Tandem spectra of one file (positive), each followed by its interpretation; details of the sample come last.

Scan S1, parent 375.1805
m/z 255.1381|277 [C17H19O2+] / 269.1537|280 [C18H21O2+] / 279.1382|183 [C19H19O2+] / 283.1333|233 [C18H19O3+] / 297.1489|367 [C19H21O3+] / 315.1591|337 [C19H23O4+] / 329.1746|239 [C20H25O4+] / 343.1540|263 [C20H23O5+] / 357.1694|236 [C21H25O5+] / 375.1792|1000 [C21H27O6+ (precursor)].
-> Composition C21H27O6+; not identified further. Estimated probability 1.00. RT = 323 s

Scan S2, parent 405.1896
m/z 253.1226|220 [C17H17O2+] / 267.1381|272 [C18H19O2+] / 285.1486|236 [C18H21O3+] / 299.1639|234 [C19H23O3+] / 313.1439|243 [C19H21O4+] / 327.1591|345 [C20H23O4+] / 345.1705|265 [C20H25O5+] / 373.1641|260 [C21H25O6+] / 387.1780|239 / 405.1901|1000 [C22H29O7+ (precursor)].
-> Composition C22H29O7+; not identified further. Estimated probability 1.00. RT = 319 s

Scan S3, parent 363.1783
m/z 225.1274|407 [C16H17O+] / 243.1383|488 [C16H19O2+] / 257.1537|485 [C17H21O2+] / 271.1331|442 [C17H19O3+] / 285.1484|729 [C18H21O3+] / 303.1591|654 [C18H23O4+] / 313.1433|437 [C19H21O4+] / 331.1541|581 [C19H23O5+] / 345.1697|501 [C20H25O5+] / 363.1794|1000 [C20H27O6+ (precursor)].
-> C20H27O6+; most likely C20H26O6 as [M+H]+. No structure assigned. Estimated probability 0.90. RT = 324 s

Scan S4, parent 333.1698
m/z 171.1170|417 [C13H15+] / 213.1273|492 [C15H17O+] / 227.1431|403 [C16H19O+] / 241.1225|370 [C16H17O2+] / 255.1382|641 [C17H19O2+] / 273.1485|679 [C17H21O3+] / 287.1642|404 [C18H23O3+] / 301.1437|519 [C18H21O4+] / 315.1589|456 [C19H23O4+] / 333.1692|1000 [C19H25O5+ (precursor)].
-> Composition C19H25O5+; not identified further. Estimated probability 1.00. RT = 323 s

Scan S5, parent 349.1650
m/z 229.1226|659 [C15H17O2+] / 243.1381|670 [C16H19O2+] / 257.1176|465 [C16H17O3+] / 271.1332|752 [C17H19O3+] / 289.1440|683 [C17H21O4+] / 303.1592|435 [C18H23O4+] / 317.1391|476 [C18H21O5+] / 331.1541|401 [C19H23O5+] / 331.1910|454 / 349.1638|1000 [C19H25O6+ (precursor)].
-> Composition C19H25O6+; not identified further. Estimated probability 1.00. RT = 319 s

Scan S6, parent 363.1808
m/z 243.1384|560 [C16H19O2+] / 257.1539|564 [C17H21O2+] / 271.1333|614 [C17H19O3+] / 285.1487|825 [C18H21O3+] / 303.1594|625 [C18H23O4+] / 313.1439|538 [C19H21O4+] / 317.1753|492 [C19H25O4+] / 331.1541|641 [C19H23O5+] / 345.1701|576 [C20H25O5+] / 363.1801|1000 [C20H27O6+ (precursor)].
-> Composition C20H27O6+; not identified further. Estimated probability 1.00. RT = 319 s

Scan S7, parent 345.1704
m/z 225.1279|314 [C16H17O+] / 239.1436|319 [C17H19O+] / 257.1544|219 [C17H21O2+] / 267.1384|348 [C18H19O2+] / 285.1128|264 [C17H17O4+] / 285.1487|492 [C18H21O3+] / 299.1645|371 [C19H23O3+] / 313.1440|270 [C19H21O4+] / 327.1593|365 [C20H23O4+] / 345.1690|1000 [C20H25O5+ (precursor)].
-> Composition C20H25O5+; not identified further. Estimated probability 1.00. RT = 318 s

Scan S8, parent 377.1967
m/z 271.1331|631 [C17H19O3+] / 271.1693|593 [C18H23O2+] / 281.1534|589 [C19H21O2+] / 285.1486|591 [C18H21O3+] / 299.1642|1000 [C19H23O3+] / 317.1748|595 [C19H25O4+] / 327.1593|626 [C20H23O4+] / 345.1703|783 [C20H25O5+] / 359.1852|691 [C21H27O5+] / 377.1965|980 [C21H29O6+ (precursor)].
-> Composition C21H29O6+; not identified further. Likely class: Prenol lipids. Estimated probability 1.00. RT = 321 s

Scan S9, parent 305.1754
m/z 157.1014|415 [C12H13+] / 185.0962|431 [C13H13O+] / 203.1068|351 [C13H15O2+] / 217.1223|342 [C14H17O2+] / 227.1429|377 [C16H19O+] / 245.1174|637 [C15H17O3+] / 245.1538|487 [C16H21O2+] / 259.1694|520 [C17H23O2+] / 287.1641|676 [C18H23O3+] / 305.1748|1000 [C18H25O4+ (precursor)].
-> Composition C18H25O4+; not identified further. Estimated probability 1.00. RT = 318 s

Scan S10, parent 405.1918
m/z 267.1384|242 [C18H19O2+] / 285.1486|233 [C18H21O3+] / 299.1639|198 [C19H23O3+] / 313.1436|242 [C19H21O4+] / 327.1593|348 [C20H23O4+] / 345.1702|260 [C20H25O5+] / 355.1539|205 [C21H23O5+] / 373.1650|252 [C21H25O6+] / 387.1784|241 / 405.1898|1000 [C22H29O7+ (precursor)].
-> Composition C22H29O7+; not identified further. Estimated probability 1.00. RT = 319 s

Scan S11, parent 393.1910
m/z 241.1227|487 [C16H17O2+] / 255.1380|649 [C17H19O2+] / 283.1332|494 [C18H19O3+] / 297.1487|495 [C19H21O3+] / 301.1436|604 [C18H21O4+] / 315.1589|929 [C19H23O4+] / 333.1700|518 [C19H25O5+] / 343.1541|502 [C20H23O5+] / 361.1650|570 [C20H25O6+] / 393.1890|1000 [C21H29O7+ (precursor)].
-> Composition C21H29O7+; not identified further. Estimated probability 1.00. RT = 321 s

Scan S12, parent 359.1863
m/z 239.1432|255 [C17H19O+] / 253.1234|239 [C17H17O2+] / 253.1593|241 [C18H21O+] / 281.1535|339 [C19H21O2+] / 299.1285|264 [C18H19O4+] / 299.1642|399 [C19H23O3+] / 313.1799|255 [C20H25O3+] / 327.1597|326 [C20H23O4+] / 341.1753|313 [C21H25O4+] / 359.1847|1000 [C21H27O5+ (precursor)].
-> Composition C21H27O5+; not identified further. Estimated probability 1.00. RT = 326 s

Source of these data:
Source given for the study: environmental samples
Acquired on: Q Exactive
Material: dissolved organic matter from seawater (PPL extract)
Extract: solid phase extraction (PPL), methanol
Setting: Station M
Method: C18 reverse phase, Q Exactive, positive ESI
Data set: Lab ETNP 2017 and 2018
